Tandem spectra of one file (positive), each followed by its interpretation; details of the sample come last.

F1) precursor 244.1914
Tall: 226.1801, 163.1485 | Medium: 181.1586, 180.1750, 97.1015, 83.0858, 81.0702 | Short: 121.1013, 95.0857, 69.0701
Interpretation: C13H26NO3+; most likely C13H25NO3 as [M+H]+. No structure assigned. Likely class: Fatty Acyls. Retention 83 s. Collision energy 30.
Structure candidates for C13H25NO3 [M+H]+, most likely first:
12-formamidododecanoic acid, O=CNCCCCCCCCCCCC(=O)O: 0.16
N-Undecanoylglycine, CCCCCCCCCCC(=O)NCC(=O)O: 0.09
13-amino-13-oxotridecanoic acid, NC(=O)CCCCCCCCCCCC(=O)O (in silico): 0.03
none of these: 0.72
Annotated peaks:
69.0701: C5H9+
81.0702: C6H9+
83.0858: C6H11+
95.0857: C7H11+
97.1015: C7H13+
121.1013: C9H13+
163.1485: C12H19+ (CH7NO3 lost)
180.1750: C12H22N+ (CH2O2 + H2O lost)
181.1586: C12H21O+ (CH5NO2 lost)
226.1801: C13H24NO2+ (H2O lost)

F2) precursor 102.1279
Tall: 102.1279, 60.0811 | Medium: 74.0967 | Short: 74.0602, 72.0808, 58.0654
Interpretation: The ion is C6H16N+. Likely class: Organonitrogen compounds. Retention 83 s. Collision energy 30.
Annotated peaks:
58.0654: C3H8N+ (C3H8 lost)
60.0811: C3H10N+ (C3H6 lost)
74.0967: C4H12N+ (C2H4 lost)
102.1279: C6H16N+ (precursor)

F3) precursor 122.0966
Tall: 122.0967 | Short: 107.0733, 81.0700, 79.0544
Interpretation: The ion is C8H12N+. Retention 85 s. Collision energy 30.
Annotated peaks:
79.0544: C6H7+ (C2H5N lost)
81.0700: C6H9+ (C2H3N lost)
107.0733: C7H9N+•
122.0967: C8H12N+ (precursor)

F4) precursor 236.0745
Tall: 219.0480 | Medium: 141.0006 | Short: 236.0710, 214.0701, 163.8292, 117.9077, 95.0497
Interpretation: C12H10O2S, seen as [M+NH4]+; assigned to Diphenylsulfone, O=S(=O)(c1ccccc1)c1ccccc1. Likely class: Benzene and substituted derivatives. Retention 85 s. Collision energy 30.
Structure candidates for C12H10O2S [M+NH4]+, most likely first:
Diphenylsulfone, O=S(=O)(c1ccccc1)c1ccccc1: 0.95
none of these: 0.05
Annotated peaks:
95.0497: C6H7O+
141.0006: C6H5O2S+ from *S(=O)(=O)c1ccccc1
219.0480: C12H11O2S+ (NH3 lost)

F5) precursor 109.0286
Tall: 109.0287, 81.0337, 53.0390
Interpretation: The ion is C6H5O2+. Retention 85 s. Collision energy 30.
Annotated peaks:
53.0390: C4H5+ (C2O2 lost)
81.0337: C5H5O+ (CO lost)
109.0287: C6H5O2+ (precursor)

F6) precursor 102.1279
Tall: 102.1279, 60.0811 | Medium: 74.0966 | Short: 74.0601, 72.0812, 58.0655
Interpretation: The ion is C6H16N+. Likely class: Organonitrogen compounds. Retention 87 s. Collision energy 30.
Annotated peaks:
58.0655: C3H8N+ (C3H8 lost)
60.0811: C3H10N+ (C3H6 lost)
72.0812: C4H10N+ (C2H6 lost)
74.0966: C4H12N+ (C2H4 lost)
102.1279: C6H16N+ (precursor)

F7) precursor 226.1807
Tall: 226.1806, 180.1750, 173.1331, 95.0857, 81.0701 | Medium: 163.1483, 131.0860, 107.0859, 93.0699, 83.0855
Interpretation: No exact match. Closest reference: Brassylic acid, O=C(O)CCCCCCCCCCCC(=O)O ([M+H-H2O]+ 227.1642), shifted by -0.9840 (+HN -O). That gives C13H24NO2+. The formula is firmer than the structure. Co-elutes with F1, which gives this ion as a fragment: possibly formed in the source. Retention 87 s. Collision energy 30.
Annotated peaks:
81.0701: C6H9+
83.0855: C6H11+
93.0699: C7H9+
95.0857: C7H11+
107.0859: C8H11+
131.0860: C10H11+ (C3H13NO2 lost)
163.1483: C12H19+ (CH5NO2 lost)
173.1331: C13H17+ (2 H2O + NH3 lost)
180.1750: C12H22N+ (CH2O2 lost)
226.1806: C13H24NO2+ (precursor)

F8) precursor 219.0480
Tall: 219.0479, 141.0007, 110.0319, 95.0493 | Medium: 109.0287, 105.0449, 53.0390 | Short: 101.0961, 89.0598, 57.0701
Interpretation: C12H11O2S+; most likely C12H10O2S as [M+H]+. No structure assigned. Likely class: Benzene and substituted derivatives. Retention 87 s. Collision energy 30.
Structure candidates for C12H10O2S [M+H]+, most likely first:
Diphenylsulfone, O=S(=O)(c1ccccc1)c1ccccc1: 0.43
none of these: 0.57
Annotated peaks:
53.0390: C4H5+
95.0493: C6H7O+
109.0287: C6H5O2+
141.0007: C6H5O2S+ (C6H6 lost)
219.0479: C12H11O2S+ (precursor)

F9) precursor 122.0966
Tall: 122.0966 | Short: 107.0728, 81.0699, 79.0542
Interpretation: The ion is C8H12N+. Likely class: Pyridines and derivatives. Retention 88 s. Collision energy 30.
Annotated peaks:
79.0542: C6H7+ (C2H5N lost)
81.0699: C6H9+ (C2H3N lost)
107.0728: C7H9N+•
122.0966: C8H12N+ (precursor)

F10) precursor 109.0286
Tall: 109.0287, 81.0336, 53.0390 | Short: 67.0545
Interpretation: The ion is C6H5O2+. Retention 88 s. Collision energy 30.
Structure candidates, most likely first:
5-Hydroxymethyl-2-furancarboxaldehyde, O=Cc1ccc(CO)o1 as [M+H-H2O]+: 0.06
Pyrogallol, Oc1cccc(O)c1O as [M+H-H2O]+: 0.05
1,4-benzoquinone, O=C1C=CC(=O)C=C1 as [M+H]+: 0.05
Hydroxyquinol, Oc1ccc(O)c(O)c1 as [M+H-H2O]+: 0.03
none of these: 0.81
Annotated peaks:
53.0390: C4H5+ (C2O2 lost)
81.0336: C5H5O+ (CO lost)
109.0287: C6H5O2+ (precursor)

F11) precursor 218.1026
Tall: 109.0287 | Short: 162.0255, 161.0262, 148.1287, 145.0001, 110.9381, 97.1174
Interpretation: The ion is C9H16NO5+. Another ion of the same compound would help confirm this. Retention 89 s. Collision energy 30.
Annotated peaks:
109.0287: C6H5O2+

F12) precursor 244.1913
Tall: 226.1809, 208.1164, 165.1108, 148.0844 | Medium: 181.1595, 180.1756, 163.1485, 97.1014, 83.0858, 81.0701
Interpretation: C13H26NO3+; most likely C13H25NO3 as [M+H]+. No structure assigned. Likely class: Fatty Acyls. Retention 90 s. Collision energy 30.
Structure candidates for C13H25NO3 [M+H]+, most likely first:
13-amino-13-oxotridecanoic acid, NC(=O)CCCCCCCCCCCC(=O)O (in silico): 0.06
N-Undecanoylglycine, CCCCCCCCCCC(=O)NCC(=O)O: 0.06
none of these: 0.88
Annotated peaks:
81.0701: C6H9+
83.0858: C6H11+
97.1014: C7H13+
163.1485: C12H19+ (CH7NO3 lost)
180.1756: C12H22N+ (CH2O2 + H2O lost)
181.1595: C12H21O+ (CH5NO2 lost)
226.1809: C13H24NO2+ (H2O lost)

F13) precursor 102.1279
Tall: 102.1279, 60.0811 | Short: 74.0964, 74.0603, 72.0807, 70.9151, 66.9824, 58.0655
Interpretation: The ion is C6H16N+. Likely class: Organonitrogen compounds. Retention 90 s. Collision energy 30.
Annotated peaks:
58.0655: C3H8N+ (C3H8 lost)
60.0811: C3H10N+ (C3H6 lost)
72.0807: C4H10N+ (C2H6 lost)
74.0964: C4H12N+ (C2H4 lost)
102.1279: C6H16N+ (precursor)

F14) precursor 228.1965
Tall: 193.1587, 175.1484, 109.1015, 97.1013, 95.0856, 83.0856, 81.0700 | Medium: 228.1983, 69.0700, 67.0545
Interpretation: The ion is C13H26NO2+. Likely class: Fatty Acyls. Retention 90 s. Collision energy 30.
Annotated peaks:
67.0545: C5H7+
69.0700: C5H9+
81.0700: C6H9+
83.0856: C6H11+
95.0856: C7H11+
97.1013: C7H13+
109.1015: C8H13+
175.1484: C13H19+ (2 H2O + NH3 lost)
193.1587: C13H21O+ (H2O + NH3 lost)
228.1983: C13H26NO2+ (precursor)

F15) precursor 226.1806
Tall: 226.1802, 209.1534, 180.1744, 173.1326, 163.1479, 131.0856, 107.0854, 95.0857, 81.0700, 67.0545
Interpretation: The ion is C13H24NO2+. Retention 91 s. Collision energy 30.
Annotated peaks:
67.0545: C5H7+
81.0700: C6H9+
95.0857: C7H11+
107.0854: C8H11+
131.0856: C10H11+ (C3H13NO2 lost)
163.1479: C12H19+ (CH5NO2 lost)
173.1326: C13H17+ (2 H2O + NH3 lost)
180.1744: C12H22N+ (CH2O2 lost)
209.1534: C13H21O2+ (NH3 lost)
226.1802: C13H24NO2+ (precursor)

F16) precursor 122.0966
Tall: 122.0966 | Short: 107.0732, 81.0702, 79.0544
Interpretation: The ion is C8H12N+. Retention 92 s. Collision energy 30.
Annotated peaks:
79.0544: C6H7+ (C2H5N lost)
81.0702: C6H9+ (C2H3N lost)
107.0732: C7H9N+•
122.0966: C8H12N+ (precursor)

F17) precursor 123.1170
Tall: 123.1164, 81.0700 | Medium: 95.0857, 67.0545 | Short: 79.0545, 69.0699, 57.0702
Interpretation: The ion is C9H15+. Retention 92 s. Collision energy 30.
Annotated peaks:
57.0702: C4H9+ (C5H6 lost)
67.0545: C5H7+ (C4H8 lost)
79.0545: C6H7+ (C3H8 lost)
81.0700: C6H9+ (C3H6 lost)
95.0857: C7H11+ (C2H4 lost)
123.1164: C9H15+ (precursor)

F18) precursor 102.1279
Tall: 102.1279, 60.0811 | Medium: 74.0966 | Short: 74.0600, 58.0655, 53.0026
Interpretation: The ion is C6H16N+. Likely class: Organonitrogen compounds. Retention 93 s. Collision energy 30.
Annotated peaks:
58.0655: C3H8N+ (C3H8 lost)
60.0811: C3H10N+ (C3H6 lost)
74.0966: C4H12N+ (C2H4 lost)
102.1279: C6H16N+ (precursor)

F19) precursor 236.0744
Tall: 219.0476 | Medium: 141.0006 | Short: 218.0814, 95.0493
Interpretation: C12H10O2S, seen as [M+NH4]+; assigned to Diphenylsulfone, O=S(=O)(c1ccccc1)c1ccccc1. Likely class: Benzene and substituted derivatives. Retention 95 s. Collision energy 30.
Structure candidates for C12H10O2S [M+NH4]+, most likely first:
Diphenylsulfone, O=S(=O)(c1ccccc1)c1ccccc1: 0.95
none of these: 0.05
Annotated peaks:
95.0493: C6H7O+
141.0006: C6H5O2S+ from *S(=O)(=O)c1ccccc1
219.0476: C12H11O2S+ (NH3 lost)

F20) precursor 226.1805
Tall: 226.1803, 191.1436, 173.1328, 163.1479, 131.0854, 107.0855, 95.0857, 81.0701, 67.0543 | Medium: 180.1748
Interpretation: The ion is C13H24NO2+. Retention 95 s. Collision energy 30.
Annotated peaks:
67.0543: C5H7+
81.0701: C6H9+
95.0857: C7H11+
107.0855: C8H11+
131.0854: C10H11+ (C3H13NO2 lost)
163.1479: C12H19+ (CH5NO2 lost)
173.1328: C13H17+ (2 H2O + NH3 lost)
180.1748: C12H22N+ (CH2O2 lost)
191.1436: C13H19O+ (H2O + NH3 lost)
226.1803: C13H24NO2+ (precursor)

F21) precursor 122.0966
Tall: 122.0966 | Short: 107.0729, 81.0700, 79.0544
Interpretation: The ion is C8H12N+. Retention 95 s. Collision energy 30.
Annotated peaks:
79.0544: C6H7+ (C2H5N lost)
81.0700: C6H9+ (C2H3N lost)
107.0729: C7H9N+•
122.0966: C8H12N+ (precursor)

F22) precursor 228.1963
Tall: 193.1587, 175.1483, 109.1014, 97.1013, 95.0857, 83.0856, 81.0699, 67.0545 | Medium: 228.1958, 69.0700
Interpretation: The ion is C13H26NO2+. Likely class: Fatty Acyls. Retention 95 s. Collision energy 30.
Annotated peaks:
67.0545: C5H7+
69.0700: C5H9+
81.0699: C6H9+
83.0856: C6H11+
95.0857: C7H11+
97.1013: C7H13+
109.1014: C8H13+
175.1483: C13H19+ (2 H2O + NH3 lost)
193.1587: C13H21O+ (H2O + NH3 lost)
228.1958: C13H26NO2+ (precursor)

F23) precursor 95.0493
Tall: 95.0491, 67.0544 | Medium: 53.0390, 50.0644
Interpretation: The ion is C6H7O+. Retention 96 s. Collision energy 30.
Annotated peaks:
53.0390: C4H5+ (C2H2O lost)
67.0544: C5H7+ (CO lost)
95.0491: C6H7O+ (precursor)

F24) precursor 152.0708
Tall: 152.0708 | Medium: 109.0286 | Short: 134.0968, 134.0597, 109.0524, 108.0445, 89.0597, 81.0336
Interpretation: The ion is C8H10NO2+. Retention 96 s. Collision energy 30.
Annotated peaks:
81.0336: C5H5O+ (C3H5NO lost)
108.0445: C6H6NO+ (C2H4O lost)
109.0286: C6H5O2+ (C2H5N lost)
134.0597: C8H8NO+ (H2O lost)
152.0708: C8H10NO2+ (precursor)

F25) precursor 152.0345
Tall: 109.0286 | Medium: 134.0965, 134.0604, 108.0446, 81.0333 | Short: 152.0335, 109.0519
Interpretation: The ion is C7H6NO3+. Possibly formed in the source. Retention 97 s. Collision energy 30.
Annotated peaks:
81.0333: C5H5O+ (C2HNO2 lost)
108.0446: C6H6NO+ (CO2 lost)
109.0286: C6H5O2+ (HNCO lost)
152.0335: C7H6NO3+ (precursor)

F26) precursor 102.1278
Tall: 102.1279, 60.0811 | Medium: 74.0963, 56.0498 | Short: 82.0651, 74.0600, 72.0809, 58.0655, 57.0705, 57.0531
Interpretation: The ion is C6H16N+. Likely class: Organonitrogen compounds. Retention 97 s. Collision energy 30.
Annotated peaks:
57.0705: C4H9+ (C2H7N lost)
58.0655: C3H8N+ (C3H8 lost)
60.0811: C3H10N+ (C3H6 lost)
72.0809: C4H10N+ (C2H6 lost)
74.0963: C4H12N+ (C2H4 lost)
102.1279: C6H16N+ (precursor)

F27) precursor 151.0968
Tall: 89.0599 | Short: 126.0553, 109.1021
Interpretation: C6H15O4+; most likely C6H14O4 as [M+H]+. No structure assigned. Retention 97 s. Collision energy 30.
Structure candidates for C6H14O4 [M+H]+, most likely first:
Triethylene glycol, OCCOCCOCCO: 0.49
none of these: 0.51
Annotated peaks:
89.0599: C4H9O2+ (C2H6O2 lost)

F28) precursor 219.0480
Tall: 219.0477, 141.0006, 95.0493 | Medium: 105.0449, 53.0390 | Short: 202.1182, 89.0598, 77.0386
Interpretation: C12H11O2S+; most likely C12H10O2S as [M+H]+. No structure assigned. Likely class: Benzene and substituted derivatives. Retention 97 s. Collision energy 30.
Structure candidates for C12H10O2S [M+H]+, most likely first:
Diphenylsulfone, O=S(=O)(c1ccccc1)c1ccccc1: 0.45
none of these: 0.55
Annotated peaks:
53.0390: C4H5+
95.0493: C6H7O+
141.0006: C6H5O2S+ (C6H6 lost)
219.0477: C12H11O2S+ (precursor)

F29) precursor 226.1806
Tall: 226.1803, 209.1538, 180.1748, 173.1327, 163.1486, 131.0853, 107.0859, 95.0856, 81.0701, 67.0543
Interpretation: The ion is C13H24NO2+. Retention 98 s. Collision energy 30.
Annotated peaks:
67.0543: C5H7+
81.0701: C6H9+
95.0856: C7H11+
107.0859: C8H11+
131.0853: C10H11+ (C3H13NO2 lost)
163.1486: C12H19+ (CH5NO2 lost)
173.1327: C13H17+ (2 H2O + NH3 lost)
180.1748: C12H22N+ (CH2O2 lost)
209.1538: C13H21O2+ (NH3 lost)
226.1803: C13H24NO2+ (precursor)

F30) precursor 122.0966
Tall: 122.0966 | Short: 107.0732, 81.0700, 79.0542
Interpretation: The ion is C8H12N+. Retention 99 s. Collision energy 30.
Annotated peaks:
79.0542: C6H7+ (C2H5N lost)
81.0700: C6H9+ (C2H3N lost)
107.0732: C7H9N+•
122.0966: C8H12N+ (precursor)

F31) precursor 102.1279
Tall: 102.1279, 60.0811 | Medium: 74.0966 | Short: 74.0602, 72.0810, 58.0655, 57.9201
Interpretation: The ion is C6H16N+. Likely class: Organonitrogen compounds. Retention 100 s. Collision energy 30.
Annotated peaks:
58.0655: C3H8N+ (C3H8 lost)
60.0811: C3H10N+ (C3H6 lost)
72.0810: C4H10N+ (C2H6 lost)
74.0966: C4H12N+ (C2H4 lost)
102.1279: C6H16N+ (precursor)

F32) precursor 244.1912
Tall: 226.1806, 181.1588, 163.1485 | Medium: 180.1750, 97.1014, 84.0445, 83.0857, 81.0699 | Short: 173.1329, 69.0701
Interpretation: C13H26NO3+; most likely C13H25NO3 as [M+H]+. No structure assigned. Likely class: Fatty Acyls. Retention 100 s. Collision energy 30.
Structure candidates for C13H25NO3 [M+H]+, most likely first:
12-formamidododecanoic acid, O=CNCCCCCCCCCCCC(=O)O: 0.16
N-Undecanoylglycine, CCCCCCCCCCC(=O)NCC(=O)O: 0.09
13-amino-13-oxotridecanoic acid, NC(=O)CCCCCCCCCCCC(=O)O (in silico): 0.03
none of these: 0.72
Annotated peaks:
69.0701: C5H9+
81.0699: C6H9+
83.0857: C6H11+
84.0445: C4H6NO+
97.1014: C7H13+
163.1485: C12H19+ (CH7NO3 lost)
173.1329: C13H17+ (H9NO3 lost)
180.1750: C12H22N+ (CH2O2 + H2O lost)
181.1588: C12H21O+ (CH5NO2 lost)
226.1806: C13H24NO2+ (H2O lost)

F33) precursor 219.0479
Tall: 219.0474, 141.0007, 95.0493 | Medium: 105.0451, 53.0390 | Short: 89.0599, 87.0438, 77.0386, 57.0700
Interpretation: The ion is C12H11O2S+. Likely class: Benzene and substituted derivatives. Retention 101 s. Collision energy 30.
Annotated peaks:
53.0390: C4H5+
95.0493: C6H7O+
141.0007: C6H5O2S+ (C6H6 lost)
219.0474: C12H11O2S+ (precursor)

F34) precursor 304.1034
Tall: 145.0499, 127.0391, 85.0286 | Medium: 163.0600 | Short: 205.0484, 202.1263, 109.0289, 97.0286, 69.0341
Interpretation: The ion is C12H18NO8+. Retention 101 s. Collision energy 30.
Annotated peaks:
69.0341: C4H5O+
85.0286: C4H5O2+
97.0286: C5H5O2+
109.0289: C6H5O2+
127.0391: C6H7O3+
145.0499: C6H9O4+
163.0600: C6H11O5+

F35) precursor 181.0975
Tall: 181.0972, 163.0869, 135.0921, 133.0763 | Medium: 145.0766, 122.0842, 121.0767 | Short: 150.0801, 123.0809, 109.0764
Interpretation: The ion is C9H13N2O2+. Retention 101 s. Collision energy 30.
Annotated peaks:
109.0764: C6H9N2+ (C3H4O2 lost)
121.0767: C7H9N2+ (C2H4O2 lost)
122.0842: C7H10N2+•
133.0763: C8H9N2+ (CH4O2 lost)
135.0921: C8H11N2+ (CH2O2 lost)
145.0766: C9H9N2+ (2 H2O lost)
163.0869: C9H11N2O+ (H2O lost)
181.0972: C9H13N2O2+ (precursor)

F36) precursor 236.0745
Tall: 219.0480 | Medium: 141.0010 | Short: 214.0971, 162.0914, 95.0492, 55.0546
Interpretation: C12H10O2S, seen as [M+NH4]+; assigned to Diphenylsulfone, O=S(=O)(c1ccccc1)c1ccccc1. Likely class: Benzene and substituted derivatives. Retention 102 s. Collision energy 30.
Structure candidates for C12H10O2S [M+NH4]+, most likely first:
Diphenylsulfone, O=S(=O)(c1ccccc1)c1ccccc1: 0.95
none of these: 0.05
Annotated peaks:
55.0546: C4H7+
95.0492: C6H7O+
141.0010: C6H5O2S+ from *S(=O)(=O)c1ccccc1
162.0914: C10H12NO+ (C2H2OS lost)
219.0480: C12H11O2S+ (NH3 lost)

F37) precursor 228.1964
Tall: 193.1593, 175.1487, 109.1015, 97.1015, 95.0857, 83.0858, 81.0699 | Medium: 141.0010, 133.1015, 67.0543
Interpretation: The ion is C13H26NO2+. Likely class: Fatty Acyls. Retention 102 s. Collision energy 30.
Annotated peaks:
67.0543: C5H7+
81.0699: C6H9+
83.0858: C6H11+
95.0857: C7H11+
97.1015: C7H13+
109.1015: C8H13+
133.1015: C10H13+ (C3H13NO2 lost)
175.1487: C13H19+ (2 H2O + NH3 lost)
193.1593: C13H21O+ (H2O + NH3 lost)

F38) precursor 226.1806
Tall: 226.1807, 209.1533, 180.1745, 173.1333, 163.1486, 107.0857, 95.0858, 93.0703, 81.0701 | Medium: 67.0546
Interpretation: The ion is C13H24NO2+. Retention 102 s. Collision energy 30.
Annotated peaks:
67.0546: C5H7+
81.0701: C6H9+
93.0703: C7H9+
95.0858: C7H11+
107.0857: C8H11+
163.1486: C12H19+ (CH5NO2 lost)
173.1333: C13H17+ (2 H2O + NH3 lost)
180.1745: C12H22N+ (CH2O2 lost)
209.1533: C13H21O2+ (NH3 lost)
226.1807: C13H24NO2+ (precursor)

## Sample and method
Species: Homo sapiens
MS platform: Thermo Q Exactive Plus Orbitrap
Study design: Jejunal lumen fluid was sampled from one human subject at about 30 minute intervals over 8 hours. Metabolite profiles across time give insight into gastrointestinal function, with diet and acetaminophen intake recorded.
This injection: material: jejunum lumen supernatant; time: time point 1; method: HILIC, positive mode; factor: Time point 1
Data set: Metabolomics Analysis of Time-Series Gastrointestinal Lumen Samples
